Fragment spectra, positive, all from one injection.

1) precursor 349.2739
strong (>30%): 317.2466 [C21H33O2+ loss of CH4O]
medium (5-30%): 93.0709 107.0855 [C8H11+] 119.0855 [C9H11+] 121.1012 [C9H13+] 125.0961 [C8H13O+] 133.1012 [C10H13+] 135.0804 [C9H11O+] 135.1168 [C10H15+] 191.1067 [C12H15O2+ loss of C10H22O] 191.1429 [C13H19O+ loss of C9H18O2] 203.1283 289.2519 [C20H33O+ loss of C2H4O2] 317.2107
weak (<5%): 95.0855 [C7H11+] 109.1012 [C8H13+] 149.0962 [C10H13O+] 163.0753 [C10H11O2+ loss of C12H26O]
Composition C22H37O3+; not identified further. Observed at 11.2 min.

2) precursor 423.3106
strong (>30%): 133.1012 [C10H13+] 135.0805 [C9H11O+] 177.1274 [C12H17O+] 207.1382 [C13H19O2+] 391.2843 [C24H39O4+ loss of CH4O]
medium (5-30%): 81.0700 [C6H9+] 87.0806 [C5H11O+] 91.0543 [C7H7+] 105.0700 [C8H9+] 107.0854 [C8H11+] 109.0647 [C7H9O+] 109.1013 [C8H13+] 123.0807 [C8H11O+] 123.1167 [C9H15+] 149.0960 [C10H13O+] 151.1118 [C10H15O+] 305.2104 [C19H29O3+ loss of C6H14O2] 359.2585 [C23H35O3+ loss of C2H8O2]
Composition C25H43O5+; not identified further. Observed at 11.2 min.

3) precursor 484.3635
strong (>30%): 105.0335 [C7H5O+] 163.0755 [C10H11O2+]
medium (5-30%): 81.0700 [C6H9+] 111.1170 [C8H15+] 133.1010 [C10H13+] 135.0804 [C9H11O+] 135.1173 [C10H15+] 163.1119 [C11H15O+] 177.1277 [C12H17O+] 403.2844 [C25H39O4+ loss of C2H11NO2] 435.3100 [C26H43O5+ loss of CH7NO]
weak (<5%): 87.0805 [C5H11O+] 93.0698 [C7H9+] 107.0856 109.1011 119.0855 [C9H11+] 141.1275 [C9H17O+] 207.1384 [C13H19O2+]
Composition C27H50NO6+; not identified further. Observed at 11.2 min.

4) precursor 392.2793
strong (>30%): 136.0757 [C8H10NO+] 178.1224 [C11H16NO+] 190.1227 [C12H16NO+] 374.2691 [C23H36NO3+ loss of H2O]
medium (5-30%): 81.0701 [C6H9+] 91.0541 [C7H7+] 93.0698 [C7H9+] 97.0649 [C6H9O+] 107.0856 [C8H11+] 119.0855 [C9H11+] 124.0757 [C7H10NO+] 135.1168 [C10H15+] 147.1170 [C11H15+] 148.0757 [C9H10NO+] 165.1273 [C11H17O+] 205.1461 [C13H19NO+•] 218.1543 [C14H20NO+ loss of C9H18O3] 360.2612
Composition C23H38NO4+; not identified further. Observed at 11.2 min.

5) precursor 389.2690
strong (>30%): 85.0650 [C5H9O+] 109.0648 [C7H9O+] 273.1849 [C18H25O2+ loss of C6H12O2] 357.2422 [C23H33O3+ loss of CH4O] 389.2668 [C24H37O4+ precursor]
medium (5-30%): 81.0701 [C6H9+] 93.0700 [C7H9+] 107.0855 [C8H11+] 119.0856 [C9H11+] 123.0807 [C8H11O+] 133.1009 [C10H13+] 135.0805 [C9H11O+] 145.1014 [C11H13+] 175.1120 [C12H15O+] 177.1274 [C12H17O+] 193.1223 [C12H17O2+ loss of C12H20O2] 219.1387 [C14H19O2+ loss of C10H18O2] 303.1933
Composition C24H37O4+; not identified further. Observed at 11.2 min.

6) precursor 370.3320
strong (>30%): 95.0855 [C7H11+] 338.3053 [C21H40NO2+ loss of CH4O]
medium (5-30%): 81.0701 [C6H9+] 83.0857 [C6H11+] 97.1014 [C7H13+] 107.0855 [C8H11+] 109.1012 [C8H13+] 121.1016 [C9H13+] 123.1171 [C9H15+] 135.1175 [C10H15+] 137.1322 [C10H17+] 173.1326 [C13H17+ loss of C9H27NO3] 285.2565 288.1053 292.2995 [C20H38N+ loss of C2H6O3] 303.2681 [C21H35O+ loss of CH9NO2] 320.2953 [C21H38NO+ loss of CH6O2] 321.2790 [C21H37O2+ loss of CH7NO]
Composition C22H44NO3+; not identified further. Observed at 11.2 min.

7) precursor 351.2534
strong (>30%): 107.0856 [C8H11+] 125.0962 [C8H13O+] 193.1224 [C12H17O2+ loss of C9H18O2] 203.1278 [C10H19O4+ loss of C11H16] 263.2006 [C17H27O2+ loss of C4H8O2] 319.2268 [C20H31O3+ loss of CH4O]
medium (5-30%): 79.0543 [C6H7+] 81.0700 [C6H9+] 93.0701 [C7H9+] 97.1012 [C7H13+] 98.9840 109.1013 [C8H13+] 135.0807 [C9H11O+] 153.0911 [C9H13O2+ loss of C12H22O2] 157.1227 [C9H17O2+ loss of C12H18O2] 167.1432 [C11H19O+ loss of C10H16O3] 171.1020 [C9H15O3+ loss of C12H20O] 291.2314 [C19H31O2+ loss of C2H4O2]
Likely formula C21H34O4 ([M+H]+, ion C21H35O4+). Observed at 11.2 min.

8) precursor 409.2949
strong (>30%): 135.1168 [C10H15+] 153.1274 [C10H17O+] 191.1067 [C12H15O2+] 231.1593 [C12H23O4+ loss of C12H18O] 345.2425 [C22H33O3+ loss of C2H8O2] 377.2687 [C23H37O4+ loss of CH4O]
medium (5-30%): 81.0701 [C6H9+] 89.0598 93.0701 [C7H9+] 95.0856 [C7H11+] 107.0855 [C8H11+] 133.0860 163.1115 [C11H15O+] 195.1228 [C8H19O5+] 196.1257 203.1433 [C14H19O+] 317.2466 [C21H33O2+ loss of C3H8O3] 391.3001
Likely formula C24H40O5 ([M+H]+, ion C24H41O5+). Observed at 11.3 min.

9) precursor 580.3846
strong (>30%): 81.0700 [C6H9+] 95.0856 [C7H11+] 121.1013 [C9H13+] 137.1327 [C10H17+] 155.1068 [C9H15O2+] 155.1431 [C10H19O+] 265.2164 [C17H29O2+] 316.1752 [C15H26NO6+] 334.2742 [C21H36NO2+] 580.3846 [C32H54NO8+ precursor]
medium (5-30%): 83.0858 [C6H11+] 99.0803 [C6H11O+] 107.0855 [C8H11+] 109.1012 [C8H13+] 135.1168 [C10H15+] 219.2111 [C16H27+] 247.2061 [C17H27O+] 426.2499 [C22H36NO7+ loss of C10H18O]
Composition C32H54NO8+; not identified further. Observed at 11.3 min.

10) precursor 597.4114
strong (>30%): 316.1757 [C15H26NO6+] 580.3853 [C32H54NO8+ loss of NH3]
medium (5-30%): 81.0701 [C6H9+] 95.0857 [C7H11+] 107.0856 [C8H11+] 109.1014 [C8H13+] 121.1014 [C9H13+] 137.1325 [C10H17+] 155.1069 [C9H15O2+] 155.1430 [C10H19O+] 191.1801 [C14H23+] 209.1907 [C14H25O+] 219.2120 247.2056 [C17H27O+] 265.2166 [C17H29O2+] 334.2745 [C21H36NO2+] 426.2486 [C22H36NO7+ loss of C10H21NO] 562.3740 [C32H52NO7+ loss of H2O + NH3]
Likely formula C32H53NO8 ([M+NH4]+, ion C32H57N2O8+). Observed at 11.3 min.

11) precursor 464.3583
strong (>30%): 159.0654 [C7H11O4+]
medium (5-30%): 89.0598 99.0442 [C5H7O2+] 115.0391 [C5H7O3+] 133.0860 233.1022 [C10H17O6+]
weak (<5%): 85.1014 [C6H13+] 87.0443 145.0495 206.1543 265.1281
Likely formula C24H46O7 ([M+NH4]+, ion C24H50NO7+). Observed at 11.4 min.

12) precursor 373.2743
strong (>30%): 81.0702 [C6H9+] 95.0856 [C7H11+] 107.0856 [C8H11+] 121.1014 [C9H13+] 133.1015 [C10H13+] 157.1017 [C12H13+] 177.1274 [C12H17O+ loss of C12H20O2] 341.2487 [C23H33O2+ loss of CH4O]
medium (5-30%): 131.0856 [C10H11+] 135.0807 [C9H11O+] 173.1322 [C13H17+] 274.7292 308.0600
Best ion formula, uncertain: C24H37O3+. Class: Steroids and steroid derivatives. Observed at 11.4 min.

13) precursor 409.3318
strong (>30%): 345.2793 [C23H37O2+ loss of C2H8O2] 377.3056 [C24H41O3+ loss of CH4O]
medium (5-30%): 81.0701 [C6H9+] 95.0856 [C7H11+] 107.0855 [C8H11+] 119.0856 [C9H11+] 123.0801 [C8H11O+] 133.1013 [C10H13+] 179.1434 [C12H19O+] 191.1437 [C13H19O+] 317.2838 [C22H37O+ loss of C3H8O3] 346.2822
weak (<5%): 93.0701 109.1014 [C8H13+] 121.1014 [C9H13+] 147.1171 [C11H15+] 175.1479 [C13H19+] 321.2424 [C20H33O3+ loss of C5H12O]
Likely formula C25H44O4 ([M+H]+, ion C25H45O4+). Observed at 11.5 min.

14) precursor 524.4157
strong (>30%): 117.0547 [C5H9O3+]
medium (5-30%): 85.1014 [C6H13+] 89.0598 133.0859 161.0811 [C7H13O4+] 311.1694 [C13H27O8+] 524.4154 [C27H58NO8+ precursor]
weak (<5%): 83.0857 97.1013 103.0754 177.1125 285.2788
Likely formula C27H54O8 ([M+NH4]+, ion C27H58NO8+). Class: Carboxylic acids and derivatives. Observed at 11.5 min.
Candidates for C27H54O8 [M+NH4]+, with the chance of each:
  CCCCCCCCCCCCCCOCCOCCOCCOCCOCCOCC(=O)OC (in silico): 21%
  not listed: 79%

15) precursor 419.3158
strong (>30%): 177.1276 [C12H17O+] 387.2900 [C25H39O3+ loss of CH4O]
medium (5-30%): 81.0701 [C6H9+] 93.0700 [C7H9+] 95.0856 [C7H11+] 101.0962 [C6H13O+] 107.0857 [C8H11+] 109.0650 [C7H9O+] 121.1013 [C9H13+] 123.0805 [C8H11O+] 135.0805 [C9H11O+] 147.1170 [C11H15+] 149.1327 [C11H17+] 173.1328 [C13H17+] 179.1431 [C12H19O+] 191.1431 [C13H19O+]
weak (<5%): 97.0649 [C6H9O+] 209.1532 [C13H21O2+]
Composition C26H43O4+; not identified further. Observed at 11.5 min.

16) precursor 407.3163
strong (>30%): 375.2898 [C24H39O3+ loss of CH4O]
medium (5-30%): 81.0701 [C6H9+] 93.0700 [C7H9+] 95.0856 [C7H11+] 101.0962 [C6H13O+] 107.0856 [C8H11+] 135.0805 [C9H11O+] 149.1326 [C11H17+] 177.1275 [C12H17O+] 179.1433 [C12H19O+] 191.1432 [C13H19O+] 209.1537 [C13H21O2+ loss of C12H22O2]
weak (<5%): 109.0650 [C7H9O+] 121.1013 [C9H13+] 123.0806 [C8H11O+] 161.1327 [C12H17+] 165.0913 [C10H13O2+] 343.2637 [C23H35O2+ loss of C2H8O2]
Composition C25H43O4+; not identified further. Observed at 11.6 min.

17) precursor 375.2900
strong (>30%): 135.0805 [C9H11O+] 177.1275 [C12H17O+ loss of C12H22O2] 375.2910 [C24H39O3+ precursor]
medium (5-30%): 93.0703 [C7H9+] 191.1429 [C13H19O+ loss of C11H20O2] 343.2626 [C23H35O2+ loss of CH4O]
weak (<5%): 81.0703 [C6H9+] 95.0860 [C7H11+] 107.0859 [C8H11+] 109.0652 [C7H9O+] 109.1016 [C8H13+] 117.0549 [C5H9O3+] 119.0859 [C9H11+] 121.1018 [C9H13+] 145.1012 [C11H13+] 149.0968 [C10H13O+] 159.1180 319.2275 [C20H31O3+ loss of C4H8]
Composition C24H39O3+; not identified further. Co-elutes with scan 16, which gives this ion as a fragment: possibly formed in the source. Observed at 11.6 min.

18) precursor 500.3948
strong (>30%): 135.0806 [C9H11O+] 177.1275 [C12H17O+] 333.2430 419.3160 [C26H43O4+ loss of C2H11NO2]
medium (5-30%): 81.0701 [C6H9+] 95.0856 [C7H11+] 109.0646 [C7H9O+] 119.0855 [C9H11+] 149.0966 [C10H13O+] 161.1332 [C12H17+] 179.1434 [C12H19O+] 207.1380 [C13H19O2+] 243.1949 [C14H27O3+] 451.3412 [C27H47O5+ loss of CH7NO]
weak (<5%): 107.0856 [C8H11+] 121.1014 [C9H13+] 123.0807 [C8H11O+] 211.1701 [C13H23O2+]
Likely formula C28H50O6 ([M+NH4]+, ion C28H54NO6+). Observed at 11.6 min.

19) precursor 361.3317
strong (>30%): 89.0599 151.0970 [C6H15O4+]
medium (5-30%): 81.0702 [C6H9+] 85.1013 [C6H13+] 95.0857 [C7H11+] 107.0705 [C4H11O3+] 109.1016 [C8H13+] 129.0185 131.0857 133.0862 135.0807 145.1013 163.1115 185.0799 205.1586 221.1312 346.0575
weak (<5%): 350.3789
Likely formula C21H44O4 ([M+H]+, ion C21H45O4+). Class: Organooxygen compounds. Observed at 11.6 min.
Candidates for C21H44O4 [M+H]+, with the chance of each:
  2-[2-(2-pentadecoxyethoxy)ethoxy]ethanol, CCCCCCCCCCCCCCCOCCOCCOCCO: 47%
  not listed: 53%

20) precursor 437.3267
strong (>30%): 259.1912 [C14H27O4+ loss of C12H18O] 289.2158 [C19H29O2+ loss of C7H16O3] 373.2740 [C24H37O3+ loss of C2H8O2] 405.3020
medium (5-30%): 81.0702 [C6H9+] 83.0856 [C6H11+] 85.0649 [C5H9O+] 95.0855 [C7H11+] 97.1013 [C7H13+] 107.0855 [C8H11+] 109.1013 [C8H13+] 121.1011 [C9H13+] 123.1170 [C9H15+] 163.1485 [C12H19+] 173.1328 [C13H17+] 181.1595 [C12H21O+] 191.1072 [C12H15O2+] 203.1438 [C14H19O+]
Likely formula C26H44O5 ([M+H]+, ion C26H45O5+). Observed at 11.6 min.

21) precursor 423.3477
strong (>30%): 359.2950 [C24H39O2+ loss of C2H8O2] 391.3214 [C25H43O3+ loss of CH4O]
medium (5-30%): 81.0701 [C6H9+] 95.0855 [C7H11+] 119.0854 [C9H11+] 123.0805 [C8H11O+] 133.1013 [C10H13+] 161.1328 [C12H17+] 179.1432 [C12H19O+] 331.2992 [C23H39O+ loss of C3H8O3]
weak (<5%): 93.0699 107.0856 [C8H11+] 109.1013 121.1013 [C9H13+] 149.1326 175.1484 191.1427 [C13H19O+] 335.2571
Composition C26H47O4+; not identified further. Observed at 11.7 min.

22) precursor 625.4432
strong (>30%): 95.0856 [C7H11+] 316.1753 [C15H26NO6+] 608.4159 [C34H58NO8+ loss of NH3]
medium (5-30%): 81.0700 [C6H9+] 83.0858 [C6H11+] 107.0856 [C8H11+] 109.1014 [C8H13+] 121.1014 [C9H13+] 123.1168 [C9H15+] 155.1069 [C9H15O2+] 165.1640 [C12H21+] 183.1744 [C12H23O+] 247.2425 [C18H31+] 275.2371 [C19H31O+] 293.2471 [C19H33O2+] 362.3064 [C23H40NO2+] 390.2994 [C24H40NO3+] 426.2491 [C22H36NO7+ loss of C12H25NO]
Likely formula C34H57NO8 ([M+NH4]+, ion C34H61N2O8+). Observed at 11.7 min.

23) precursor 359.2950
strong (>30%): 331.2997 [C23H39O+ loss of CO] 359.2952 [C24H39O2+ precursor]
medium (5-30%): 81.0701 [C6H9+] 95.0856 [C7H11+] 107.0856 [C8H11+] 109.1013 [C8H13+] 119.0857 [C9H11+] 121.1013 [C9H13+] 123.0806 [C8H11O+] 133.1013 [C10H13+] 135.0804 [C9H11O+] 147.1171 [C11H15+] 149.0966 [C10H13O+] 161.1330 [C12H17+ loss of C12H22O2] 163.1484 [C12H19+ loss of C12H20O2] 175.1485 [C13H19+ loss of C11H20O2] 179.1432 [C12H19O+ loss of C12H20O] 191.1431 [C13H19O+ loss of C11H20O]
Composition C24H39O2+; not identified further. Co-elutes with scan 21, which gives this ion as a fragment: possibly formed in the source. Observed at 11.7 min.

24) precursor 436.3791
strong (>30%): 359.2948 [C24H39O2+ loss of C3H11NO]
medium (5-30%): 331.2994 [C23H39O+ loss of C4H11NO2] 391.3220 [C25H43O3+ loss of C2H7N]
weak (<5%): 95.0855 [C7H11+] 119.0854 133.1010 161.1324 175.1482 [C13H19+] 191.1428
Best ion formula, uncertain: C27H50NO3+. Observed at 11.7 min.

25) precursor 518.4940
strong (>30%): 262.2529 [C18H32N+]
medium (5-30%): 94.0652 [C6H8N+] 95.0857 [C7H11+] 167.0555 280.2632 [C18H34NO+] 299.0610 500.4804 518.4975 [C34H64NO2+ precursor]
weak (<5%): 79.0542 81.0700 [C6H9+] 93.0698 105.0697 109.1011 119.0857 [C9H11+] 121.1012 [C9H13+] 133.1012 250.2534 [C17H32N+] 256.2634
Likely formula C34H65NO3 ([M+H-H2O]+, ion C34H64NO2+). Observed at 11.8 min.

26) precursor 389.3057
strong (>30%): 135.0806 [C9H11O+] 177.1276 [C12H17O+] 389.3065 [C25H41O3+ precursor]
medium (5-30%): 107.0854 [C8H11+] 109.0650 [C7H9O+] 117.0548 [C5H9O3+] 149.0962 [C10H13O+] 191.1430 [C13H19O+ loss of C12H22O2] 357.2798 [C24H37O2+ loss of CH4O]
weak (<5%): 81.0701 [C6H9+] 93.0701 [C7H9+] 95.0857 [C7H11+] 97.0651 [C6H9O+] 119.0858 [C9H11+] 123.0809 [C8H11O+] 135.1173 [C10H15+] 159.1173 [C12H15+] 333.2428 [C21H33O3+ loss of C4H8]
Composition C25H41O3+; not identified further. Observed at 11.8 min.

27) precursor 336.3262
strong (>30%): 81.0700 [C6H9+] 83.0857 [C6H11+] 89.0601 90.9765 95.0856 [C7H11+] 97.1015 [C7H13+] 109.1013 [C8H13+] 301.2894 [C22H37+ loss of H2O + NH3] 304.2079 319.2997 [C22H39O+ loss of NH3]
medium (5-30%): 111.1167 [C8H15+] 123.1173 [C9H15+] 135.1167 [C10H15+] 151.0963 221.9817 226.9508 229.2801 240.8619
Composition C22H42NO+; not identified further. Observed at 11.9 min.

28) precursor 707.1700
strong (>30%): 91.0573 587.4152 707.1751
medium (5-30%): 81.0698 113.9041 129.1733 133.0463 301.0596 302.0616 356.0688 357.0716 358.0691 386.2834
No confident match or formula. Observed at 12.0 min.

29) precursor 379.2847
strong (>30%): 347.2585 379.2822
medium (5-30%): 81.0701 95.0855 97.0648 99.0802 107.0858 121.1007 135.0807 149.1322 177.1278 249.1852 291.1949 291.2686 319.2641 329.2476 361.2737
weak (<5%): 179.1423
No confident match or formula. Observed at 12.0 min.

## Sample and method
Source given for the study: environmental samples
Instrument: Q Exactive
Sample: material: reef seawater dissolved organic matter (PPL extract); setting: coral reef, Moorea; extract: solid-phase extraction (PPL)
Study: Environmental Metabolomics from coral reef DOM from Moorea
